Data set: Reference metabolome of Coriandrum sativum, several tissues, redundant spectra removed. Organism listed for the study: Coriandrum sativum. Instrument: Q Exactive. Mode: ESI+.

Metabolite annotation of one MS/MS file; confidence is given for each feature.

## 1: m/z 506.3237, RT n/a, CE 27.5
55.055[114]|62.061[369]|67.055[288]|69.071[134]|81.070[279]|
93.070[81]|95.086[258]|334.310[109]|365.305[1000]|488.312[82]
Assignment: Fragments are those of a lysophosphatidylethanolamine. Mass fits LPE 20:2, C25H48NO7P, as [M+H]+. The chain is known only by its carbons and double bonds.

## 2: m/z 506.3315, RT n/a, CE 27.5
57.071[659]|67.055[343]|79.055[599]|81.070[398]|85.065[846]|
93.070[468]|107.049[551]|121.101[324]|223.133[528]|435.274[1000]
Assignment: The ion is C25H48NO9+. Confidence 0.98.

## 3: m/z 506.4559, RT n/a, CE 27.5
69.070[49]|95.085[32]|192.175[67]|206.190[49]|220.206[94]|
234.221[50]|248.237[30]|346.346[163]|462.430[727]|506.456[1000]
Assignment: The ion is C32H60NO3+. Confidence 0.95.

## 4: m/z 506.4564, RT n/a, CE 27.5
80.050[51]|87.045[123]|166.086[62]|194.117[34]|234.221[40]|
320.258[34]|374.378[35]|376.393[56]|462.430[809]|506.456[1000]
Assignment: The ion is C32H60NO3+. Confidence 0.95.

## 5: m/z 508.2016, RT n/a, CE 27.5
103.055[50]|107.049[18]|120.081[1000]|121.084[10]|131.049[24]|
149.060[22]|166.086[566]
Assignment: Level 4: C21H34NO13+.

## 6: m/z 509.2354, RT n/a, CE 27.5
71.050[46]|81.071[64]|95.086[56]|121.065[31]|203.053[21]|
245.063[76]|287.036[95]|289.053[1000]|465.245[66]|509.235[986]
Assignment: Likely formula C24H38O10 ([M+Na]+, ion C24H38NaO10+). Confidence 0.96.

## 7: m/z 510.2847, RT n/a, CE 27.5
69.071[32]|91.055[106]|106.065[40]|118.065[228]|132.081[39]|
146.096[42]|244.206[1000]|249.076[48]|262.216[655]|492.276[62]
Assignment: Best ion formula, uncertain: C30H40NO6+. Confidence 0.77.

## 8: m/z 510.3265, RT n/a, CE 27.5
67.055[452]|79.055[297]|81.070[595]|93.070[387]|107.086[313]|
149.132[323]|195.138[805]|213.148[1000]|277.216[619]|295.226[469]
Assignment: The ion is C24H48NO10+. Class: Fatty Acyls. Confidence 0.99.

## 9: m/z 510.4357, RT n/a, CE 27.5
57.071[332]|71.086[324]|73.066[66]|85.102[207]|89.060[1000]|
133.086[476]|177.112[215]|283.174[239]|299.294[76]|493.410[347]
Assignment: Likely formula C27H56O7 ([M+NH4]+, ion C27H60NO7+). Class: Organooxygen compounds. Confidence 0.95.
Ranked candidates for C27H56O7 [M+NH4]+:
CCCCCCCCCCCCCCCOCCOCCOCCOCCOCCOCCO: 0.50
not listed: 0.50

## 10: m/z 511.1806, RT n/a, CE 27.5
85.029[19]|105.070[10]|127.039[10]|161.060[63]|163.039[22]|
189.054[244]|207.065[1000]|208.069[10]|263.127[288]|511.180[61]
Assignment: Best ion formula, uncertain: C24H31O12+. Confidence 0.68.

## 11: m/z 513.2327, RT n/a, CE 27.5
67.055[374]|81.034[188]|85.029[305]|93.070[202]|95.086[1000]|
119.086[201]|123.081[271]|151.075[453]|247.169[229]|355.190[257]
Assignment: Best ion formula, uncertain: C25H37O11+. Confidence 0.86.

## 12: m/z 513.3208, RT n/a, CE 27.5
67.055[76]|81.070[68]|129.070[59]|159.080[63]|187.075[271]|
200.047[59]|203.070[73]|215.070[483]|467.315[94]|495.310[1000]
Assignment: Best ion formula, uncertain: C31H45O6+. Confidence 0.90.

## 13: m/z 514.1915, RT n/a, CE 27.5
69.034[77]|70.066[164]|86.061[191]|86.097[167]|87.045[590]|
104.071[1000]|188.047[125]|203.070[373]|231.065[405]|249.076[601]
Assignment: Best ion formula, uncertain: C23H32NO12+. Confidence 0.78.

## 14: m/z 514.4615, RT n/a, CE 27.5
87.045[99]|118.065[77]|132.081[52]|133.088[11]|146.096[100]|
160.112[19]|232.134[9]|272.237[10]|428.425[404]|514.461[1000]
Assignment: Best ion formula, uncertain: C34H60NO2+. Confidence 0.51.

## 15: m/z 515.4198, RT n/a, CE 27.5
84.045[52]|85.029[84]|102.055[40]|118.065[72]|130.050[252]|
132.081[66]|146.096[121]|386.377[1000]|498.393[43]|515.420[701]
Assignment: Best ion formula, uncertain: C32H55N2O3+. Confidence 0.66.

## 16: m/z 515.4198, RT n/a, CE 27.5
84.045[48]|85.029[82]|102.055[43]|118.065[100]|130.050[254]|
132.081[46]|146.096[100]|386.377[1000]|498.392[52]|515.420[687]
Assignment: Best ion formula, uncertain: C32H55N2O3+. Confidence 0.66.

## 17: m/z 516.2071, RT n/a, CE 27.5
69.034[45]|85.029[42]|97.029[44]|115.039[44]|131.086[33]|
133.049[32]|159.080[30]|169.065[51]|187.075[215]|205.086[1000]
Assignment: Likely formula C23H30O12 ([M+NH4]+, ion C23H34NO12+). Confidence 0.99.

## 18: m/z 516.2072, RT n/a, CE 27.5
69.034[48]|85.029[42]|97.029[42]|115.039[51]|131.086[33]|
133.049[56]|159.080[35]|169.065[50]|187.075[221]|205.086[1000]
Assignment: Likely formula C23H30O12 ([M+NH4]+, ion C23H34NO12+). Confidence 0.99.

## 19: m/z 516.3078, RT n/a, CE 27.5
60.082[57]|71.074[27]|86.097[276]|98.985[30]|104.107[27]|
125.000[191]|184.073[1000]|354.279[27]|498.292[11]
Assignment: Fragments are those of a lysophosphatidylcholine. Mass fits LPC 18:4, C26H46NO7P, as [M+H]+.

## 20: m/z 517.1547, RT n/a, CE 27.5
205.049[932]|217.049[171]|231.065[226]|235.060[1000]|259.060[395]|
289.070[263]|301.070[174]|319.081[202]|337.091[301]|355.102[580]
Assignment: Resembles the [M+H]+ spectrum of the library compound (O=c1ccc2c(O)c(C3OC(CO)C(O)C(O)C3O)c(O)c(OC3OC(CO)C(O)C(O)C3O)c2o1, m/z 519.1344); the precursor differs by +CH2 -O. That gives C22H28O14 ([M+H]+). The formula is firmer than the structure.

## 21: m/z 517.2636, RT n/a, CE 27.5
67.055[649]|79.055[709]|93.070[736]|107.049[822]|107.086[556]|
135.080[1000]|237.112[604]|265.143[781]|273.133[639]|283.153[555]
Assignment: Precursor ion composition C25H41O11+; no structure assigned.

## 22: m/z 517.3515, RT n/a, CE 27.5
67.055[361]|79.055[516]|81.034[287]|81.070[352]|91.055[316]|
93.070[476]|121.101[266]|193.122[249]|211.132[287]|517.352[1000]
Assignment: The ion is C31H49O6+. Confidence 0.98.

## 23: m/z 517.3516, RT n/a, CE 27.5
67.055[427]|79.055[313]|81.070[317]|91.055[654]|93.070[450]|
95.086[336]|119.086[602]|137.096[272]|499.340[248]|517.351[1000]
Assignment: The ion is C31H49O6+. Confidence 0.98.

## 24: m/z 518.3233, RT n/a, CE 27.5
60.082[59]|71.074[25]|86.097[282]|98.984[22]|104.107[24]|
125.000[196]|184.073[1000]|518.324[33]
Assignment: lysophosphatidylcholine; LPC 18:3; C26H48NO7P; [M+H]+.

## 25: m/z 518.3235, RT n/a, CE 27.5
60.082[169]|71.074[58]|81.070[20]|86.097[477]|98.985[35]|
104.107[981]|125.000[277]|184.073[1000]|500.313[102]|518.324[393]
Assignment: [M+H]+ of LPC 18:3, C26H48NO7P (rule-based lipid annotation). The chain is known only by its carbons and double bonds.

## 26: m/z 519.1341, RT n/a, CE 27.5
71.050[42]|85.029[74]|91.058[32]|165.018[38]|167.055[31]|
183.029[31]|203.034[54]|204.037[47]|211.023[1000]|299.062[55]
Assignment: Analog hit: Kaempferol-7-O-neohesperidoside | CC1OC(OC2C(Oc3cc(O)c4c(=O)c(O)c(-c5ccc(O)cc5)oc4c3)OC(CO)C(O)C2O)C(O)C(O)C1O | [M+H]+ | delta -76.0313 | -C6H4. Ion C21H27O15+, neutral C21H26O15. Treat the relationship as a lead only.

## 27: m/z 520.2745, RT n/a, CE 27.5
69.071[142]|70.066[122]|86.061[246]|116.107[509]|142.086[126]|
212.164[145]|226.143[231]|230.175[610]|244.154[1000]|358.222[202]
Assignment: Best ion formula, uncertain: C24H42NO11+. Confidence 0.85.

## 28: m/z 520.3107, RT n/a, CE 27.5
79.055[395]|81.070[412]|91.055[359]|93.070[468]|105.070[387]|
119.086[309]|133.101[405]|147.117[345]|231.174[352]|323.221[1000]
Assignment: Likely formula C25H42O10 ([M+NH4]+, ion C25H46NO10+). Confidence 0.96.

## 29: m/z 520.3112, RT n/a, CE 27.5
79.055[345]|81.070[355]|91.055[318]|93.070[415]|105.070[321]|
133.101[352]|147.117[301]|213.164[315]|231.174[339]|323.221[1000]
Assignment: Likely formula C25H42O10 ([M+NH4]+, ion C25H46NO10+). Confidence 0.98.

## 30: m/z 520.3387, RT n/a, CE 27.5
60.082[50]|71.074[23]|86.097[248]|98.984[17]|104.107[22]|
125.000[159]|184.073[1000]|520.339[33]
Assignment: [M+H]+ of LPC 18:2, C26H50NO7P (rule-based lipid annotation).

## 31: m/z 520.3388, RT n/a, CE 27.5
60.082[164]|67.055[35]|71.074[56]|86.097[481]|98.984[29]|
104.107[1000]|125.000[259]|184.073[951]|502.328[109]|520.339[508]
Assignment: LPC 18:2, C26H50NO7P, [M+H]+; lysophosphatidylcholine by its class-specific fragments.

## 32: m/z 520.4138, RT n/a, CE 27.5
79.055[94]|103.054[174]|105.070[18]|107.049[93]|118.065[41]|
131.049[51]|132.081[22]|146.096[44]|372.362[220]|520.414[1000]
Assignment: The ion is C35H54NO2+. Confidence 0.94.

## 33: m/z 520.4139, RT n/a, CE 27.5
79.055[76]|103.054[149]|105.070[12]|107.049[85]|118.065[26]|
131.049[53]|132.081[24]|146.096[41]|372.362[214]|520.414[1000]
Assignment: The ion is C35H54NO2+. Confidence 0.94.

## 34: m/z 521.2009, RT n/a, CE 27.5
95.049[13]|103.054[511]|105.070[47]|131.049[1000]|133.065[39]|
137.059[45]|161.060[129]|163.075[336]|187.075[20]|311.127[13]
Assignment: The ion is C26H33O11+. Confidence 1.00.

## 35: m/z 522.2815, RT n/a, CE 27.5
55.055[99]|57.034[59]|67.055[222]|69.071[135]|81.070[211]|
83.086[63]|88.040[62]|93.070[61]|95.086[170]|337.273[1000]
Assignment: The ion is C24H45NO9P+. Class: Glycerophospholipids. Confidence 0.99.

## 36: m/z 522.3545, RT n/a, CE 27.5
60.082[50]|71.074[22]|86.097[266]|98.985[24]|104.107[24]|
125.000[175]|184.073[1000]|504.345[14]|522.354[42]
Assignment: lysophosphatidylcholine; LPC 18:1; C26H52NO7P; [M+H]+. The chain is known only by its carbons and double bonds.

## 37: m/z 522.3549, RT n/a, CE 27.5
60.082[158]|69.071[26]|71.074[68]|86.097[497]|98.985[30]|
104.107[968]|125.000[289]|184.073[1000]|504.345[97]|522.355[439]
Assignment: Lipid: LPC 18:1 (C26H52NO7P, [M+H]+).

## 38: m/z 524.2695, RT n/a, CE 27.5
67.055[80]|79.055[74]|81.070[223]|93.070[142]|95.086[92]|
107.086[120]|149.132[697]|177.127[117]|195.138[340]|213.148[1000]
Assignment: Likely formula C23H38O12 ([M+NH4]+, ion C23H42NO12+). Confidence 0.99.
